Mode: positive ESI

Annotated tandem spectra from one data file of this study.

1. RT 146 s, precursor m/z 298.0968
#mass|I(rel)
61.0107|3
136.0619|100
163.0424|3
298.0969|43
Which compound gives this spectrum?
5'-methylthioadenosine, C11H15N5O3S, [M+H]+, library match (level 2). SMILES S(C)CC1OC(n2cnc3c(N)ncnc32)C(O)C1O

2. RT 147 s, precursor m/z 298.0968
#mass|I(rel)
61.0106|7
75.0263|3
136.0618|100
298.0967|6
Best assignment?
[M+H]+, C11H15N5O3S, CSCC1OC(n2cnc3c(N)ncnc32)C(O)C1O, 5'-methylthioadenosine [level 2] Isomers are not excluded.

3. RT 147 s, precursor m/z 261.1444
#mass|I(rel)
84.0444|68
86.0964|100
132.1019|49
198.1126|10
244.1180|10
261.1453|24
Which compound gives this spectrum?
C11H20N2O5, seen as [M+H]+. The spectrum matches gamma-Glutamylleucine, CC(C)CC(NC(=O)CCC(N)C(=O)O)C(=O)O (MSI level 2). A positional isomer or stereoisomer could give the same spectrum. Class: Organic acids and derivatives > Carboxylic acids and derivatives.

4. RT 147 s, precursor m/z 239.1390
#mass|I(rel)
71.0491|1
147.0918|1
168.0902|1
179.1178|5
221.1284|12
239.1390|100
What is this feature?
C12H19N2O3+; most likely C12H18N2O3 as [M+H]+. No structure assigned. (p = 0.95).
Structure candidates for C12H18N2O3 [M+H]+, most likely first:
N-[3-[bis(2-hydroxyethyl)amino]phenyl]acetamide, CC(=O)Nc1cccc(N(CCO)CCO)c1: 33%
something else: 67%

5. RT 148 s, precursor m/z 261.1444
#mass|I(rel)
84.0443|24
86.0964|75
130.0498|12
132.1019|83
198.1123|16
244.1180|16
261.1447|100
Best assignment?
Neutral formula C11H20N2O5 ([M+H]+); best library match gamma-Glutamylleucine, SMILES CC(C)CC(NC(=O)CCC(N)C(=O)O)C(=O)O. Stereochemistry is not determined. Class: Carboxylic acids and derivatives.

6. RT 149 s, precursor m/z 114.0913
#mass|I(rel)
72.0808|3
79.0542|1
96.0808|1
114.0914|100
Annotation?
C6H12NO+; most likely C6H11NO as [M+H]+. No structure assigned. (p = 0.91).
Structure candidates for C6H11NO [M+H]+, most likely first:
1-(1-amino-2-methylcyclopropyl)ethanone, CC(=O)C1(N)CC1C: 22%
Caprolactam, OC1=NCCCCC1: 8%
1-(2,3-dimethylaziridin-1-yl)ethanone, CC(=O)N1C(C)C1C: 4%
something else: 66%

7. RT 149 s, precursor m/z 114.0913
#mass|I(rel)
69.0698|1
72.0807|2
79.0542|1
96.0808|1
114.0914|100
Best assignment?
C6H12NO+; most likely C6H11NO as [M+H]+. No structure assigned. (p = 0.91).
Structure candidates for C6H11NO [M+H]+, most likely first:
Caprolactam, OC1=NCCCCC1: 27%
1-(2,3-dimethylaziridin-1-yl)ethanone, CC(=O)N1C(C)C1C: 4%
something else: 69%

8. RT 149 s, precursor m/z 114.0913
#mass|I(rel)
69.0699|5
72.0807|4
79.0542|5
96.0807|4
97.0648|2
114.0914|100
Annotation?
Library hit: Caprolactam; C6H11NO; [M+H]+; O=C1CCCCCN1. Alternative with the same formula: Cyclohexanone oxime (ON=C1CCCCC1).

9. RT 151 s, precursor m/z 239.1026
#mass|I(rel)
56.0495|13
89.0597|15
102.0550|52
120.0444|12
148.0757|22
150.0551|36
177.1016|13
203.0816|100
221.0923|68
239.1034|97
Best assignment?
The ion is C11H15N2O4+. (p = 0.99)

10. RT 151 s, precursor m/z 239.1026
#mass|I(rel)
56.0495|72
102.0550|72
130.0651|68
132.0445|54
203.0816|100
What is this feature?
C11H15N2O4+; most likely C11H14N2O4 as [M+H]+. No structure assigned. Likely class: Carboxylic acids and derivatives. (p = 0.96)

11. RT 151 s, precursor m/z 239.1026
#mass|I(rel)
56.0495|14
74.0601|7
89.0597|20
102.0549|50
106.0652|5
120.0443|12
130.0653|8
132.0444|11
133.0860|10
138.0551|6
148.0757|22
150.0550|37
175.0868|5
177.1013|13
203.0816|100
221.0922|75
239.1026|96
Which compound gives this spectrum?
C11H15N2O4+; most likely C11H14N2O4 as [M+H]+. No structure assigned. Likely class: Carboxylic acids and derivatives. (p = 1.00).
Structure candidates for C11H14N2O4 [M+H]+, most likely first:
NC(CCNc1ccccc1C(=O)O)C(=O)O (in silico): 22%
something else: 78%

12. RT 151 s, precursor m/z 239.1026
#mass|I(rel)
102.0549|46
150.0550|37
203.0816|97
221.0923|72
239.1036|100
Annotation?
The ion is C11H15N2O4+. (p = 0.99)

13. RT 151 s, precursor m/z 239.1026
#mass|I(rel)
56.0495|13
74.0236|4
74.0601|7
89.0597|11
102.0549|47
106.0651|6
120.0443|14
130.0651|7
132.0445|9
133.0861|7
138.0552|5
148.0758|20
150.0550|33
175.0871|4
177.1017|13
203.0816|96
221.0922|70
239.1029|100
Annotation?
C11H15N2O4+; most likely C11H14N2O4 as [M+H]+. No structure assigned. Likely class: Carboxylic acids and derivatives. (p = 1.00).
Structure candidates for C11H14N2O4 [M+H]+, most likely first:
NC(CCNc1ccccc1C(=O)O)C(=O)O (in silico): 22%
something else: 78%

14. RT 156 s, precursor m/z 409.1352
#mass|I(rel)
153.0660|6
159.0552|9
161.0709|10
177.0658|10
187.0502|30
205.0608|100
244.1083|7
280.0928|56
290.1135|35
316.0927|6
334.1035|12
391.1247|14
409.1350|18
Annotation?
Ion formula probably C17H21N4O8+. (p = 0.69)

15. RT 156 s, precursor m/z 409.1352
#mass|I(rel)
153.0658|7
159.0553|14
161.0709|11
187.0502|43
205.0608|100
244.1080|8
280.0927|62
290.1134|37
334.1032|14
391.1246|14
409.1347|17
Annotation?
Ion formula probably C17H21N4O8+. Likely class: Carboxylic acids and derivatives. (p = 0.69)

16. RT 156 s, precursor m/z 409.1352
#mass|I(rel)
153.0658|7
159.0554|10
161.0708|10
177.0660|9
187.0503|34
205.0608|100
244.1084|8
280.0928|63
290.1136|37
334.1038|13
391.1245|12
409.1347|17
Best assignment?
Ion formula probably C17H21N4O8+. (p = 0.69)

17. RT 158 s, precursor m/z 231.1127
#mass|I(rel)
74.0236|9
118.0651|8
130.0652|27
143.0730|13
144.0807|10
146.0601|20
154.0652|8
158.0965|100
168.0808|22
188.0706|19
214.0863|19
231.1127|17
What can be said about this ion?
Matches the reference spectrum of Tetrahydroharman-3-carboxylic acid. Formula C13H14N2O2, ion [M+H]+, structure CC1NC(C(=O)O)Cc2c1[nH]c1ccccc21.

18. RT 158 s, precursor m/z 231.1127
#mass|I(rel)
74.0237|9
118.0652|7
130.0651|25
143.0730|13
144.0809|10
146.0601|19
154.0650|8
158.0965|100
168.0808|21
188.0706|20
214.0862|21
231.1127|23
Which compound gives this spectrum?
Level 2: Tetrahydroharman-3-carboxylic acid | C13H14N2O2 | [M+H]+ | CC1NC(C(=O)O)Cc2c1[nH]c1ccccc21. Compound class: Alkaloids and derivatives > Harmala alkaloids.

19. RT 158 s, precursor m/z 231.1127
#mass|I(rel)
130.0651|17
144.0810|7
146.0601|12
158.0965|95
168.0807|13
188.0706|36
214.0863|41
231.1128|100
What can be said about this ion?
[M+H]+, C13H14N2O2, CC1NC(C(=O)O)Cc2c1[nH]c1ccccc21, Tetrahydroharman-3-carboxylic acid [level 2]

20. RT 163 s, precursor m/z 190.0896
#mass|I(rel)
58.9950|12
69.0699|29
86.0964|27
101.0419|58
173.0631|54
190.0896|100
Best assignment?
C8H16NO2S+; most likely C8H15NO2S as [M+H]+. No structure assigned. Likely class: Carboxylic acids and derivatives. (p = 0.95).
Structure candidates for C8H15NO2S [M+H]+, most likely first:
2-amino-3-pent-4-enylsulfanylpropanoic acid, C=CCCCSCC(N)C(=O)O: 7%
2-amino-3-(3-methylbut-3-enylsulfanyl)propanoic acid, C=C(C)CCSCC(N)C(=O)O: 4%
something else: 89%

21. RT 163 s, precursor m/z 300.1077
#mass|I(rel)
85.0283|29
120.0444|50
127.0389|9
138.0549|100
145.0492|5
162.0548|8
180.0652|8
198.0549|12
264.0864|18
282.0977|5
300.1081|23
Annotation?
C13H18NO7+; most likely C13H17NO7 as [M+H]+. No structure assigned. (p = 0.97).
Structure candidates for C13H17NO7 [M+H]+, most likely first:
O=C(O)c1ccccc1NC1OC(CO)C(O)C(O)C1O: 36%
anthraniloyl-O-glucose, Nc1ccccc1C(=O)OC1OC(CO)C(O)C(O)C1O: 5%
something else: 59%

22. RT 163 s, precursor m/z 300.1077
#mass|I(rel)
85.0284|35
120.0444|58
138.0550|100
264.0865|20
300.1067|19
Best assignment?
C13H18NO7+; most likely C13H17NO7 as [M+H]+. No structure assigned. (p = 1.00).
Structure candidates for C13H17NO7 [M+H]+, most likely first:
anthraniloyl-O-glucose, Nc1ccccc1C(=O)OC1OC(CO)C(O)C(O)C1O: 12%
O=C(O)c1ccccc1NC1OC(CO)C(O)C(O)C1O: 9%
something else: 79%

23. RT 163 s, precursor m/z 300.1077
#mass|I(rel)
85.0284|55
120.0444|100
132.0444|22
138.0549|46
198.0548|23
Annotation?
C13H18NO7+; most likely C13H17NO7 as [M+H]+. No structure assigned. (p = 0.99).
Structure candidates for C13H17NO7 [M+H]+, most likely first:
anthraniloyl-O-glucose, Nc1ccccc1C(=O)OC1OC(CO)C(O)C(O)C1O: 12%
O=C(O)c1ccccc1NC1OC(CO)C(O)C(O)C1O: 9%
something else: 79%

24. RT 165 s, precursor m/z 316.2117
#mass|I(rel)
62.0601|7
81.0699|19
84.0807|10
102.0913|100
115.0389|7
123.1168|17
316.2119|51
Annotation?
C16H30NO5+; most likely C16H29NO5 as [M+H]+. No structure assigned. Likely class: Fatty Acyls. (p = 0.90).
Structure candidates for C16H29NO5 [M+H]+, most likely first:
COC(=O)CCC(=O)OCCN1C(C)(C)CC(O)CC1(C)C: 11%
CC1(C)CC(OC(=O)CCCC(=O)O)CC(C)(C)N1CCO (in silico): 3%
COC(=O)CCC(=O)OC1CC(C)(C)N(CCO)C(C)(C)C1 (in silico): 3%
something else: 83%

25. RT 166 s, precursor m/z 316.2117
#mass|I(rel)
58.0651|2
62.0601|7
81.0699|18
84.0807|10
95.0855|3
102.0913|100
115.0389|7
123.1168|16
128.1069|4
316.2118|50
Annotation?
C16H30NO5+; most likely C16H29NO5 as [M+H]+. No structure assigned. (p = 0.90).
Structure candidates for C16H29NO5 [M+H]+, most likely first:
COC(=O)CCC(=O)OCCN1C(C)(C)CC(O)CC1(C)C: 11%
CC1(C)CC(OC(=O)CCCC(=O)O)CC(C)(C)N1CCO (in silico): 3%
COC(=O)CCC(=O)OC1CC(C)(C)N(CCO)C(C)(C)C1 (in silico): 3%
something else: 83%

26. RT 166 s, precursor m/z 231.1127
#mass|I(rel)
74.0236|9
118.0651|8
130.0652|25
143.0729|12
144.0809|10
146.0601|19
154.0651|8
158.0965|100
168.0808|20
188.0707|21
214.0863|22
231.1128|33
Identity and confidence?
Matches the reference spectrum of Tetrahydroharman-3-carboxylic acid. Formula C13H14N2O2, ion [M+H]+, structure N1C(C(=O)O)Cc2c([nH]c3ccccc23)C1C.

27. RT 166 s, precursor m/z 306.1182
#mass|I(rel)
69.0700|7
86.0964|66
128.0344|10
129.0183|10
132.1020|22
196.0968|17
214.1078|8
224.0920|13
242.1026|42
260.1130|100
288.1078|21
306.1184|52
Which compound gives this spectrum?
C12H20NO8+; most likely C12H19NO8 as [M+H]+. No structure assigned. Likely class: Carboxylic acids and derivatives. (p = 0.99).
Structure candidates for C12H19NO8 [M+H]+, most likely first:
CCC(C)C(NC(=O)CC(O)(CC(=O)O)C(=O)O)C(=O)O (in silico): 9%
CCC(C)C(NC(=O)C(O)(CC(=O)O)CC(=O)O)C(=O)O (in silico): 6%
something else: 85%

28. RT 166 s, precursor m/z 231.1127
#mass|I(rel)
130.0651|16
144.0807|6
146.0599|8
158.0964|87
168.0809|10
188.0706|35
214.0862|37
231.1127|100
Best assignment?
[M+H]+, C13H14N2O2, CC1NC(C(=O)O)Cc2c1[nH]c1ccccc21, Tetrahydroharman-3-carboxylic acid [level 2]

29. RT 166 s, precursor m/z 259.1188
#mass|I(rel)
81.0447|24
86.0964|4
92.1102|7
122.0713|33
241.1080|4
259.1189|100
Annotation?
C13H15N4O2+; most likely C13H14N4O2 as [M+H]+. No structure assigned. (p = 0.76).
Structure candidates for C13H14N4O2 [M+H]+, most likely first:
Cc1ncc(CNc2ccc(C(=O)O)cc2)c(N)n1 (in silico): 15%
something else: 85%
